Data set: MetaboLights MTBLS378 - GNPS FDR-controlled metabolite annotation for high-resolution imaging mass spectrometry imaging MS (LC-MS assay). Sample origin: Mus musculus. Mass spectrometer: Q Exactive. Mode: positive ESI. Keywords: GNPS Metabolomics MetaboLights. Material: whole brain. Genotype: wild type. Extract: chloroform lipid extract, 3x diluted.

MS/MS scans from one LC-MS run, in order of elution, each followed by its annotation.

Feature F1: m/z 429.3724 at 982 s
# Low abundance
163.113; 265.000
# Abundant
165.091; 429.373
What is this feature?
The ion is C29H49O2+.
Peak formulas, by exact mass: 429.373 C29H49O2+ (precursor); 165.091 C10H13O2+; 163.113 C11H15O+

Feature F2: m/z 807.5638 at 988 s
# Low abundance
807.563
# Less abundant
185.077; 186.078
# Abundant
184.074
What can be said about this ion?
No annotation.

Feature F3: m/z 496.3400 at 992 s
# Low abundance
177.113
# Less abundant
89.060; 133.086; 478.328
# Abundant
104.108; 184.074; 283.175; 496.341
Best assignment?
Fragments are those of a lysophosphatidylcholine. Mass fits LPC 16:0, C24H50NO7P, as [M+H]+. Branching and the place of the chain on the backbone are not determined.
Peak formulas, by exact mass: 496.341 C24H51NO7P+ (precursor); 478.328 C24H49NO6P+ (H2O lost); 104.108 C5H14NO+

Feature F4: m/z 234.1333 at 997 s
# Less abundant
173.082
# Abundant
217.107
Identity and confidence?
The ion is C10H20NO5+.
Peak formulas, by exact mass: 217.107 C10H17O5+ (NH3 lost); 173.082 C8H13O4+ (C2H7NO lost)

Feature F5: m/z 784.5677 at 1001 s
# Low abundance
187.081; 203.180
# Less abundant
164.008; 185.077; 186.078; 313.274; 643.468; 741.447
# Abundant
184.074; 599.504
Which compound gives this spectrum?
Unassigned.

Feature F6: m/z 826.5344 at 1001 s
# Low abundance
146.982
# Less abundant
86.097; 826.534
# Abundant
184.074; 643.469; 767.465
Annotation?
The ion is C46H78NNaO8P+. Class: Glycerophospholipids. This ion alone may not settle the call.
Peak formulas, by exact mass: 826.534 C46H78NNaO8P+ (precursor); 767.465 C43H69NaO8P+ (C3H9N lost); 146.982 C2H5NaO4P+; 86.097 C5H12N+

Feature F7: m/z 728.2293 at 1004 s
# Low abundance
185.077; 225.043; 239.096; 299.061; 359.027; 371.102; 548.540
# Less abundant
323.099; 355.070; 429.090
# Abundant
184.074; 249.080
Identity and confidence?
Unassigned.

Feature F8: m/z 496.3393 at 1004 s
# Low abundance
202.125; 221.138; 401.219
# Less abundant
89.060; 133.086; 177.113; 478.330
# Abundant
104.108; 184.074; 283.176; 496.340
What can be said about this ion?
Level 3: LPC 16:0 | C24H50NO7P | [M+H]+.
Peak formulas, by exact mass: 496.340 C24H51NO7P+ (precursor); 478.330 C24H49NO6P+ (H2O lost); 104.108 C5H14NO+

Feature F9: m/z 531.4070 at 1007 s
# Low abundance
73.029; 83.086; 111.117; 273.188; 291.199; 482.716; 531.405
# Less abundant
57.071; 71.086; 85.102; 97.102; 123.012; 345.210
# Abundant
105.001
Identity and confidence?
Ion C30H59O5S+, likely [M+H]+ of C30H58O5S; structure open. Class: Carboxylic acids and derivatives.
Peak formulas, by exact mass: 531.405 C30H59O5S+ (precursor); 345.210 C18H33O4S+; 291.199 C15H31O3S+; 273.188 C15H29O2S+; 123.012 C3H7O3S+; 111.117 C8H15+; 105.001 C3H5O2S+; 97.102 C7H13+; 85.102 C6H13+; 83.086 C6H11+; 73.029 C3H5O2+; 71.086 C5H11+; 57.071 C4H9+
Ranked candidates for C30H58O5S [M+H]+: Didodecyl 3,3'-sulphinylbispropionate, CCCCCCCCCCCCOC(=O)CC[S+]([O-])CCC(=O)OCCCCCCCCCCCC 0.44; CCCCCCCCCCCCOC(=O)CCSCCC(=O)OCCCCCCC(O)CCCCC 0.04; CCCCCCCCCCCCOC(=O)CCSCC(O)C(=O)OCCCCCCCCCCCC 0.03; CCCCCCCCCCCCOC(=O)CCSCCC(=O)OCCCCCCCCCCCCO (in silico) 0.03; something else 0.46

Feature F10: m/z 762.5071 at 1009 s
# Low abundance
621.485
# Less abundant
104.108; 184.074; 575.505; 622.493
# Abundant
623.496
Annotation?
The ion is C43H73NO8P+. Class: Glycerophospholipids.
Peak formulas, by exact mass: 575.505 C37H67O4+; 104.108 C5H14NO+

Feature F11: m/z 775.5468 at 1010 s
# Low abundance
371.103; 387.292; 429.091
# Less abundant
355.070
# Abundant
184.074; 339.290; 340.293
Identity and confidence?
No annotation.

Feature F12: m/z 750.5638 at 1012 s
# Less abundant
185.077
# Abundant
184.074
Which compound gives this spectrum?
The ion is C40H81NO9P+.

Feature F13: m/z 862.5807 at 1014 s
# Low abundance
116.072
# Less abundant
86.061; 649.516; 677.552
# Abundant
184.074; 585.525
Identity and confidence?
No confident match or formula.

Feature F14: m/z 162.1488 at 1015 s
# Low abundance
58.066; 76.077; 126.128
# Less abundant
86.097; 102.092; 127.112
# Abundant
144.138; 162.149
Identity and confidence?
The ion is C8H20NO2+.
Peak formulas, by exact mass: 162.149 C8H20NO2+ (precursor); 144.138 C8H18NO+ (H2O lost); 127.112 C8H15O+ (H2O + NH3 lost); 126.128 C8H16N+ (2 H2O lost); 102.092 C5H12NO+ (C3H8O lost); 86.097 C5H12N+ (C3H8O2 lost); 58.066 C3H8N+

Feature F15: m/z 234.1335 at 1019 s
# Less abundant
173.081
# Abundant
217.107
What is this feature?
The ion is C10H20NO5+.
Peak formulas, by exact mass: 217.107 C10H17O5+ (NH3 lost); 173.081 C8H13O4+ (C2H7NO lost)

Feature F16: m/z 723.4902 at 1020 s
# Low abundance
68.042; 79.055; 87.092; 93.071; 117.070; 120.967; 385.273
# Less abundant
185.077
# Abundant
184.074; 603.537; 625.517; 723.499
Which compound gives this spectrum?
Unassigned.

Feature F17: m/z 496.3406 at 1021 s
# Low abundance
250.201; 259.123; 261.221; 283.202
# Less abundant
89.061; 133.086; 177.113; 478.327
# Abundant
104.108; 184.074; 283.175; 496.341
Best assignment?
Level 3: LPC 16:0 | C24H50NO7P | [M+H]+. Branching and the place of the chain on the backbone are not determined.
Peak formulas, by exact mass: 496.341 C24H51NO7P+ (precursor); 261.221 C18H29O+; 250.201 C12H28NO4+; 104.108 C5H14NO+

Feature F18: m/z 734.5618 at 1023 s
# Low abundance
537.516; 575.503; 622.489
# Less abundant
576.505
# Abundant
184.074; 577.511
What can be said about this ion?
No confident match or formula.
